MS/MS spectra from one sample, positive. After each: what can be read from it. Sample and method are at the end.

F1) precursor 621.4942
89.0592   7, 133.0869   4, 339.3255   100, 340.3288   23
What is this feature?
Likely formula C34H68O9 ([M+H]+, ion C34H69O9+). Estimated probability 0.92. RT = 7.2 min.
Peaks: m/z 339.3255 C22H43O2+
Possible structures for C34H68O9 [M+H]+ (probability): CCCCCCCCCCCCCCCCCCCC(=O)OCCOCCOCCOCCOCCOCCOCCO (in silico) (0.20); none of these (0.80)

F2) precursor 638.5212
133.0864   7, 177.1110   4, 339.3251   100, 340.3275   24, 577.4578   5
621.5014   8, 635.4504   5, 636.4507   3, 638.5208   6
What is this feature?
Likely formula C34H68O9 ([M+NH4]+, ion C34H72NO9+). Estimated probability 0.94. RT = 7.2 min.
Peaks: m/z 638.5208 C34H72NO9+ precursor; m/z 339.3251 C22H43O2+
Possible structures for C34H68O9 [M+NH4]+ (probability): CCCCCCCCCCCCCCCCCCCC(=O)OCCOCCOCCOCCOCCOCCOCCO (in silico) (0.18); CCCCCCCCC=CCCCCCCCCOCCOCCOCCOCCOCCOCCOCCOCCO (0.07); none of these (0.75)

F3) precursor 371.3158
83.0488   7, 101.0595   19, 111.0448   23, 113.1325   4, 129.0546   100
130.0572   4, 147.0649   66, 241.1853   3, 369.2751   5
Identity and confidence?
Tentative: Di(2-ethylhexyl) adipate (C22H42O4, [M+H]+), CCCCC(CC)COC(=O)CCCCC(=O)OCC(CC)CCCC, or a close isomer. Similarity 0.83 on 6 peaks. RT = 7.2 min.
Peaks: m/z 147.0649 C6H11O4+; m/z 129.0546 C6H9O3+; m/z 111.0448 C6H7O2+; m/z 101.0595 C5H9O2+

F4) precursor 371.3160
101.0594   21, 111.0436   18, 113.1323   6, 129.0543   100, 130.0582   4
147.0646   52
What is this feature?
Neutral formula C22H42O4 ([M+H]+); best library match Di(2-ethylhexyl) adipate, SMILES CCCCC(CC)COC(=O)CCCCC(=O)OCC(CC)CCCC. (Fatty Acyls). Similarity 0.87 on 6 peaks. RT = 7.2 min.
Peaks: m/z 147.0646 C6H11O4+; m/z 129.0543 C6H9O3+; m/z 111.0436 C6H7O2+; m/z 101.0594 C5H9O2+

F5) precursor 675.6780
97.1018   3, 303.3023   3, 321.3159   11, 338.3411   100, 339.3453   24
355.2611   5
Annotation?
Ion formula C44H87N2O2+; adduct and structure open. Likely class: Fatty Acyls. Estimated probability 0.99. RT = 7.4 min.
Peaks: m/z 338.3411 C22H44NO+; m/z 321.3159 C22H41O+

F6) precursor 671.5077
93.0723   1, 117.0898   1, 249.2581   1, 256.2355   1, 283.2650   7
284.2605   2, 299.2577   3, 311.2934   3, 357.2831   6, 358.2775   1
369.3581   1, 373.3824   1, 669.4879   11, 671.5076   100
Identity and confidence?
Not annotated. RT = 7.8 min

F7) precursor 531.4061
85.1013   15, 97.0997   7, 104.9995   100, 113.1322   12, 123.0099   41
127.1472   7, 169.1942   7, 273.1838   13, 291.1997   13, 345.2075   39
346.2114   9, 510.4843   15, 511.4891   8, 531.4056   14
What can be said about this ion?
[M+H]+ of C30H58O5S; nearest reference CCCCCCCCCCCCOC(=O)CCSCCC(=O)OCCCCCCC(O)CCCCC, or a close isomer. Chain isomers are possible. RT = 8.0 min.
Peaks: m/z 531.4056 C30H59O5S+ precursor; m/z 345.2075 C18H33O4S+; m/z 291.1997 C15H31O3S+; m/z 273.1838 C18H25O2+; m/z 169.1942 C12H25+; m/z 127.1472 C9H19+; m/z 123.0099 C3H7O3S+; m/z 113.1322 C8H17+; m/z 104.9995 C3H5O2S+; m/z 85.1013 C6H13+

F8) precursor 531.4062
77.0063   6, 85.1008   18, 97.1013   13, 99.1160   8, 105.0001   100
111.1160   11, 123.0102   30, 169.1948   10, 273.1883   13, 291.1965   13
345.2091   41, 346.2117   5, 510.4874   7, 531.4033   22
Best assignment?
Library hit: CCCCCCCCCCCCOC(=O)CCSCCC(=O)OCCCCCCC(O)CCCCC; C30H58O5S; [M+H]+. Branching and double-bond position are not determined by this spectrum. (Organic acids and derivatives > Carboxylic acids and derivatives). RT = 8.1 min.
Peaks: m/z 531.4033 C30H59O5S+ precursor; m/z 345.2091 C18H33O4S+; m/z 273.1883 C15H29O2S+; m/z 169.1948 C12H25+; m/z 123.0102 C3H7O3S+; m/z 111.1160 C8H15+; m/z 105.0001 C3H5O2S+; m/z 99.1160 C7H15+; m/z 97.1013 C7H13+; m/z 85.1008 C6H13+; m/z 77.0063 C2H5OS+

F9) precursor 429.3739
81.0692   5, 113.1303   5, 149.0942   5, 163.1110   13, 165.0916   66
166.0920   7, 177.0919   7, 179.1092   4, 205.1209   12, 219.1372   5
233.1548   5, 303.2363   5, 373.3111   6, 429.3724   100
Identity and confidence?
Ion formula C29H49O2+; adduct and structure open. Likely class: Prenol lipids. Estimated probability 0.98. RT = 8.2 min.
Peaks: m/z 429.3724 C29H49O2+ precursor; m/z 373.3111 C25H41O2+ (loss of C4H8); m/z 233.1548 C15H21O2+; m/z 219.1372 C14H19O2+; m/z 205.1209 C13H17O2+; m/z 177.0919 C11H13O2+; m/z 165.0916 C10H13O2+; m/z 163.1110 C11H15O+; m/z 81.0692 C6H9+

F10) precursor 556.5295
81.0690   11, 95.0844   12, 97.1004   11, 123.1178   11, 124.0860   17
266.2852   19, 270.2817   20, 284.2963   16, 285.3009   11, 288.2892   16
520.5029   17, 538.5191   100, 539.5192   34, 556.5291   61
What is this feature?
Likely formula C34H69NO4 ([M+H]+, ion C34H70NO4+). Estimated probability 0.93. RT = 8.2 min.
Peaks: m/z 556.5291 C34H70NO4+ precursor; m/z 538.5191 C34H68NO3+ (loss of H2O); m/z 288.2892 C17H38NO2+; m/z 284.2963 C18H38NO+; m/z 266.2852 C18H36N+; m/z 97.1004 C7H13+; m/z 95.0844 C7H11+; m/z 81.0690 C6H9+

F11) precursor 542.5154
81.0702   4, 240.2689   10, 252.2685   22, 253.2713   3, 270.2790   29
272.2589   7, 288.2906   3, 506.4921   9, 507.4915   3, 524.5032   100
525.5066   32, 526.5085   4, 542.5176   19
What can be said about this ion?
Likely formula C33H67NO4 ([M+H]+, ion C33H68NO4+). Likely class: Sphingolipids. Estimated probability 1.00. RT = 8.3 min.
Peaks: m/z 542.5176 C33H68NO4+ precursor; m/z 524.5032 C33H66NO3+ (loss of H2O); m/z 506.4921 C33H64NO2+ (loss of 2 H2O); m/z 272.2589 C16H34NO2+; m/z 270.2790 C17H36NO+; m/z 252.2685 C17H34N+; m/z 240.2689 C16H34N+; m/z 81.0702 C6H9+

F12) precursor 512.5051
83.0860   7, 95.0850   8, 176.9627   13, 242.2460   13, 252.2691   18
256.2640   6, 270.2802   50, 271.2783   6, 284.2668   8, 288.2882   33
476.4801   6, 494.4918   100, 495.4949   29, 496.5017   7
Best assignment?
Likely formula C32H65NO3 ([M+H]+, ion C32H66NO3+). Likely class: Sphingolipids. Estimated probability 0.96. RT = 8.3 min.
Peaks: m/z 494.4918 C32H64NO2+ (loss of H2O); m/z 476.4801 C32H62NO+ (loss of 2 H2O); m/z 288.2882 C17H38NO2+; m/z 270.2802 C17H36NO+; m/z 256.2640 C16H34NO+; m/z 252.2691 C17H34N+; m/z 242.2460 C15H32NO+; m/z 95.0850 C7H11+; m/z 83.0860 C6H11+

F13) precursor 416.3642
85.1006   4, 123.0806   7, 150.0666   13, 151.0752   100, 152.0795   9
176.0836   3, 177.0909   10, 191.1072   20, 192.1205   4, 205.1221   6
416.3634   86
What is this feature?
No annotation. RT = 8.8 min

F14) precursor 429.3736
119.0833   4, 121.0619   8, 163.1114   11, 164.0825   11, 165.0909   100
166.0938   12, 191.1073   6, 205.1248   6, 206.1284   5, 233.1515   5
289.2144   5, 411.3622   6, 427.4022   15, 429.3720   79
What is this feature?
Ion formula C29H49O2+; adduct and structure open. Estimated probability 0.99. RT = 9.0 min.
Peaks: m/z 429.3720 C29H49O2+ precursor; m/z 411.3622 C29H47O+ (loss of H2O); m/z 289.2144 C19H29O2+; m/z 191.1073 C12H15O2+; m/z 165.0909 C10H13O2+; m/z 164.0825 C10H12O2+•; m/z 163.1114 C11H15O+

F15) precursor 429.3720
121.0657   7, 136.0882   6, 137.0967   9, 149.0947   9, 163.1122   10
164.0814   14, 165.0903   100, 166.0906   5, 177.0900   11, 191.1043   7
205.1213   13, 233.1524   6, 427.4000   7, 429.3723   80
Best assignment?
Ion formula C29H49O2+; adduct and structure open. Likely class: Prenol lipids. Estimated probability 0.96. RT = 9.1 min.
Peaks: m/z 429.3723 C29H49O2+ precursor; m/z 233.1524 C15H21O2+; m/z 205.1213 C13H17O2+; m/z 177.0900 C11H13O2+; m/z 165.0903 C10H13O2+; m/z 163.1122 C11H15O+; m/z 137.0967 C9H13O+; m/z 121.0657 C8H9O+

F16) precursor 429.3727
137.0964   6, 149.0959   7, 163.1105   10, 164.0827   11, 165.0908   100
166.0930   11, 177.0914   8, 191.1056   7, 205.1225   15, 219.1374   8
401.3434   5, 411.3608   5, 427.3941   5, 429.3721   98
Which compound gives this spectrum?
Ion formula C29H49O2+; adduct and structure open. Likely class: Prenol lipids. Estimated probability 0.96. RT = 9.1 min.
Peaks: m/z 429.3721 C29H49O2+ precursor; m/z 411.3608 C29H47O+ (loss of H2O); m/z 401.3434 C27H45O2+ (loss of C2H4); m/z 219.1374 C14H19O2+; m/z 205.1225 C13H17O2+; m/z 191.1056 C12H15O2+; m/z 177.0914 C11H13O2+; m/z 165.0908 C10H13O2+; m/z 164.0827 C10H12O2+•; m/z 163.1105 C11H15O+; m/z 149.0959 C10H13O+; m/z 137.0964 C9H13O+

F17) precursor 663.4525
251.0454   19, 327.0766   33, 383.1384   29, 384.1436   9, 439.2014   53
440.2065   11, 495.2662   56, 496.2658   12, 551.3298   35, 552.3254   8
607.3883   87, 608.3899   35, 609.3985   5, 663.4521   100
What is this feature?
Level 2: Tris(2,4-di-tert-butylphenyl)phosphate | C42H63O4P | [M+H]+ | c1cc(OP(=O)(Oc2ccc(C(C)(C)C)cc2C(C)(C)C)Oc2ccc(C(C)(C)C)cc2C(C)(C)C)c(C(C)(C)C)cc1C(C)(C)C. (Organic phosphoric acids and derivatives). RT = 9.2 min.
Peaks: m/z 663.4521 C42H64O4P+ precursor; m/z 607.3883 C38H56O4P+ (loss of C4H8); m/z 551.3298 C34H48O4P+; m/z 495.2662 C30H40O4P+; m/z 439.2014 C26H32O4P+; m/z 383.1384 C22H24O4P+; m/z 327.0766 C18H16O4P+

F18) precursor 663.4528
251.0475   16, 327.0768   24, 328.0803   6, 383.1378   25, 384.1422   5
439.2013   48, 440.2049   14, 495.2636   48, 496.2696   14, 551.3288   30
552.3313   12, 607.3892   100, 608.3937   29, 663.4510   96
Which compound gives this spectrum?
[M+H]+, C42H63O4P, CC(C)(C)c1ccc(OP(=O)(Oc2ccc(C(C)(C)C)cc2C(C)(C)C)Oc2ccc(C(C)(C)C)cc2C(C)(C)C)c(C(C)(C)C)c1, Tris(2,4-di-tert-butylphenyl)phosphate [level 2]. Class: Organic acids and derivatives > Organic phosphoric acids and derivatives. RT = 9.2 min.
Peaks: m/z 607.3892 C38H56O4P+ (loss of C4H8); m/z 551.3288 C34H48O4P+; m/z 495.2636 C30H40O4P+; m/z 439.2013 C26H32O4P+; m/z 383.1378 C22H24O4P+; m/z 327.0768 C18H16O4P+

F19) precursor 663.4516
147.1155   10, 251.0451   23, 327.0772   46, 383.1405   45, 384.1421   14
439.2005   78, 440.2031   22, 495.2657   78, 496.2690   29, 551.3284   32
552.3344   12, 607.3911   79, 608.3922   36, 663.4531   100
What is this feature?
Putatively Tris(2,4-di-tert-butylphenyl)phosphate (C42H63O4P, [M+H]+): CC(C)(C)c1ccc(OP(=O)(Oc2ccc(C(C)(C)C)cc2C(C)(C)C)Oc2ccc(C(C)(C)C)cc2C(C)(C)C)c(C(C)(C)C)c1. (Organic phosphoric acids and derivatives). RT = 9.3 min.
Peaks: m/z 663.4531 C42H64O4P+ precursor; m/z 607.3911 C38H56O4P+ (loss of C4H8); m/z 551.3284 C34H48O4P+; m/z 495.2657 C30H40O4P+; m/z 439.2005 C26H32O4P+; m/z 383.1405 C22H24O4P+; m/z 327.0772 C18H16O4P+

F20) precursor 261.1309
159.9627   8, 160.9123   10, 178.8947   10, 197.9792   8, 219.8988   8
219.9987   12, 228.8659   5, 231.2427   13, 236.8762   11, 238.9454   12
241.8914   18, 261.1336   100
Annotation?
Unassigned. RT = 11.3 min

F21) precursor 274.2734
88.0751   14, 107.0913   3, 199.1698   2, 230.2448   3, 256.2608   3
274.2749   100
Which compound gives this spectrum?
Likely formula C16H35NO2 ([M+H]+, ion C16H36NO2+). Estimated probability 0.96. RT = 11.8 min.
Peaks: m/z 274.2749 C16H36NO2+ precursor; m/z 88.0751 C4H10NO+
Possible structures (probability): Lauryldiethanolamine, CCCCCCCCCCCCN(CCO)CCO as [M+H]+ (0.43); Palmitic acid, CCCCCCCCCCCCCCCC(=O)O as [M+NH4]+ (0.06); none of these (0.51)

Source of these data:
Organism or sample type: Homo sapiens
Mass spectrometer: maXis
Extract: 90% ethanol
Material: feces (swab extract)
Title: AMG 500 09202016
